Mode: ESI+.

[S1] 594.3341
peaks = [(89.0592, 14, "C4H9O2+"), (133.0865, 21), (177.1125, 15), (204.0859, 21, "C8H14NO5+"), (371.2283, 8, "C16H35O9+"), (415.2565, 100, "C21H37NO7+•"), (416.2565, 17), (437.2312, 14), (581.2629, 8), (594.3348, 69, "C24H52NO15+ precursor")]
Assignment: Ion formula C24H52NO15+; adduct and structure open. Class: Organooxygen compounds. Observed at 2.4 min.

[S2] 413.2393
peaks = [(87.0447, 100, "C4H7O2+"), (89.0612, 25), (115.0776, 17), (131.0707, 8, "C6H11O3+"), (133.0853, 20), (177.1141, 6), (362.1850, 6), (397.2449, 9), (399.2554, 7), (413.2336, 8, "C18H37O10+ precursor")]
Assignment: Ion C18H37O10+, likely [M+H]+ of C18H36O10; structure open. Observed at 2.9 min.
Possible structures for C18H36O10 [M+H]+ (probability): CC(=O)OCCOCCOCCOCCOCCOCCOCCOCCO (in silico): 0.15; OCCOCCOCCOC=COCCOCCOCCOCCOCCO: 0.08; COC(=O)CCOCCOCCOCCOCCOCCOCCOCCO: 0.07; other: 0.70

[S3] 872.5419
peaks = [(87.0448, 3, "C4H7O2+"), (89.0602, 17, "C4H9O2+"), (131.0722, 5), (133.0874, 37), (175.0997, 3), (177.1142, 9), (265.1646, 3, "C12H25O6+"), (855.5165, 12, "C38H79O20+ (NH3 lost)"), (856.5123, 5, "C37H78NO20+ (CH4 lost)"), (872.5434, 100, "C38H82NO20+ precursor")]
Assignment: Ion formula C38H82NO20+; adduct and structure open. Class: Organooxygen compounds. Observed at 3.3 min.

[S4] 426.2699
peaks = [(89.0606, 9), (133.0868, 11), (177.1141, 5), (197.1181, 4), (215.1293, 100, "C14H17NO+•"), (216.1342, 14), (303.1800, 3), (391.2328, 25, "C19H35O8+ (H2O + NH3 lost)"), (409.2431, 14, "C19H37O9+ (NH3 lost)"), (426.2715, 7, "C19H40NO9+ precursor")]
Assignment: Ion formula C19H40NO9+; adduct and structure open. Observed at 3.6 min.

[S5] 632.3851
peaks = [(89.0607, 35), (133.0871, 34), (177.1128, 16), (201.1136, 100, "C13H15NO+•"), (202.1174, 16), (221.1397, 13, "C13H19NO2+•"), (245.1412, 36, "C15H19NO2+•"), (289.1644, 20, "C14H25O6+"), (615.3676, 14), (632.3856, 75, "C28H58NO14+ precursor")]
Assignment: Ion formula C28H58NO14+; adduct and structure open. Observed at 3.7 min.

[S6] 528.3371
peaks = [(80.0556, 28), (89.0607, 45), (102.0672, 21), (133.0860, 49), (177.1136, 41), (221.1392, 22, "C10H21O5+"), (229.1450, 100, "C15H19NO+•"), (493.2993, 27, "C24H45O10+ (H2O + NH3 lost)"), (511.3121, 33, "C24H47O11+ (NH3 lost)"), (528.3381, 41, "C24H50NO11+ precursor")]
Assignment: Ion formula C24H50NO11+; adduct and structure open. Observed at 4.0 min.

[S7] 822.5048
peaks = [(87.0444, 4, "C4H7O2+"), (89.0618, 10), (133.0873, 20), (215.1289, 100, "C14H17NO+•"), (216.1321, 9), (259.1540, 20, "C13H23O5+"), (303.1819, 22, "C18H25NO3+•"), (347.2097, 5), (787.4732, 4), (822.5084, 63, "C37H76NO18+ precursor")]
Assignment: Ion formula C37H76NO18+; adduct and structure open. Observed at 4.0 min.

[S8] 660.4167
peaks = [(89.0608, 13), (133.0860, 15), (211.1352, 6), (229.1441, 100, "C12H21O4+"), (230.1490, 11), (273.1700, 13, "C14H25O5+"), (317.1945, 13, "C16H29O6+"), (341.2090, 4), (643.3890, 13, "C30H59O14+ (NH3 lost)"), (660.4176, 54, "C30H62NO14+ precursor")]
Assignment: Ion C30H62NO14+, likely [M+NH4]+ of C30H58O14; structure open. Observed at 4.1 min.
Possible structures for C30H58O14 [M+NH4]+ (probability): O=C(CCCCCCCCC(=O)OCCOCCOCCOCCOCCO)OCCOCCOCCOCCOCCO (in silico): 0.11; O=C(O)CCCCCCCCC(=O)OCCOCCOCCOCCOCCOCCOCCOCCOCCOCCO (in silico): 0.05; other: 0.84

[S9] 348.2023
peaks = [(85.0640, 5, "C5H9O+"), (93.0696, 30, "C7H9+"), (107.0854, 7, "C8H11+"), (109.1026, 10), (123.1173, 5, "C9H15+"), (133.1000, 5), (151.1132, 87), (152.1159, 11), (211.1342, 100, "C15H17N+•"), (212.1373, 23)]
Assignment: Ion formula C16H30NO7+; adduct and structure open. Observed at 4.2 min.

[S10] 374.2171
peaks = [(121.0999, 24, "C9H13+"), (161.1338, 23), (177.1280, 46, "C12H17O+ (C6H15NO6 lost)"), (178.1307, 12), (179.1450, 9), (237.1493, 100, "C14H21O3+ (C4H11NO4 lost)"), (238.1543, 14), (239.1651, 21, "C14H23O3+ (C4H9NO4 lost)"), (299.1864, 29, "C16H27O5+ (C2H5NO2 lost)"), (372.2449, 18)]
Assignment: Ion C18H32NO7+, likely [M+NH4]+ of C18H28O7; structure open. Observed at 4.6 min.

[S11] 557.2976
peaks = [(79.0545, 24), (157.1024, 31, "C9H14FO+"), (185.1551, 62), (199.1486, 82), (239.1787, 34), (257.1918, 100, "C15H26FO2+"), (259.1678, 67, "C17H23O2+"), (319.1968, 40, "C19H25F2N2+"), (555.2588, 29), (555.3456, 54)]
Assignment: The ion is best explained as C35H39F2N2O2+. Observed at 5.3 min.

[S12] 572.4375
peaks = [(85.1024, 5), (89.0606, 33), (133.0874, 28), (177.1127, 10), (221.1398, 5, "C13H19NO2+•"), (415.2545, 15, "C18H39O10+ (C10H23N lost)"), (555.4102, 38, "C28H59O10+ (NH3 lost)"), (556.4161, 9), (557.4148, 4), (572.4373, 100, "C28H62NO10+ precursor")]
Assignment: Ion formula C28H62NO10+; adduct and structure open. Observed at 5.9 min.

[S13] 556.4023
peaks = [(89.0594, 9, "C4H9O2+"), (133.0870, 24), (177.1123, 5), (213.1857, 100, "C13H25O2+"), (214.1886, 8), (227.2064, 6), (509.8506, 5), (539.3790, 8, "C27H55O10+ (NH3 lost)"), (540.3805, 5), (556.4058, 25, "C27H58NO10+ precursor")]
Assignment: Ion C27H58NO10+, likely [M+NH4]+ of C27H54O10; structure open. Observed at 5.9 min.
Possible structures for C27H54O10 [M+NH4]+ (probability): CCCCCCCCCCC(=O)OCCOCCOCCOCCOCCOCCOCCOCCO (in silico): 0.18; other: 0.82

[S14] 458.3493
peaks = [(89.0609, 16), (121.0648, 28, "C8H9O+"), (133.0860, 16), (165.0932, 18), (247.2067, 13, "C17H27O+"), (291.2333, 9), (315.1802, 71, "C16H27O6+ (C9H21N lost)"), (441.3207, 100, "C25H45O6+ (NH3 lost)"), (442.3264, 21), (458.3492, 39, "C25H48NO6+ precursor")]
Assignment: Ion C25H48NO6+, likely [M+NH4]+ of C25H44O6; structure open. Class: Benzene and substituted derivatives. Observed at 6.4 min.
Possible structures for C25H44O6 [M+NH4]+ (probability): CCCCCCC(C)(C)c1ccc(OCCOCCOCCOCCOCCO)cc1: 0.50; CCCCCCCCCc1ccc(OCCOCCOCCOCCOCCO)cc1: 0.06; CCC(C)CCC(CC)c1ccc(OCCOCCOCCOCCOCCO)cc1: 0.04; CCCCCC(C)(CC)c1ccc(OCCOCCOCCOCCOCCO)cc1: 0.04; other: 0.36

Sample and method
Sample origin: Homo sapiens
MS platform: maXis
Preparation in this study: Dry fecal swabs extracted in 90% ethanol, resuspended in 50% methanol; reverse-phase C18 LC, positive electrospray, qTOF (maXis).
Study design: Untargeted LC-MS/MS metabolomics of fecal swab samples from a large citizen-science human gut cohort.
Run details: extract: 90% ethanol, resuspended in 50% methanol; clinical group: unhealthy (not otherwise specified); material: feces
Title: AmericanGut3K dataset
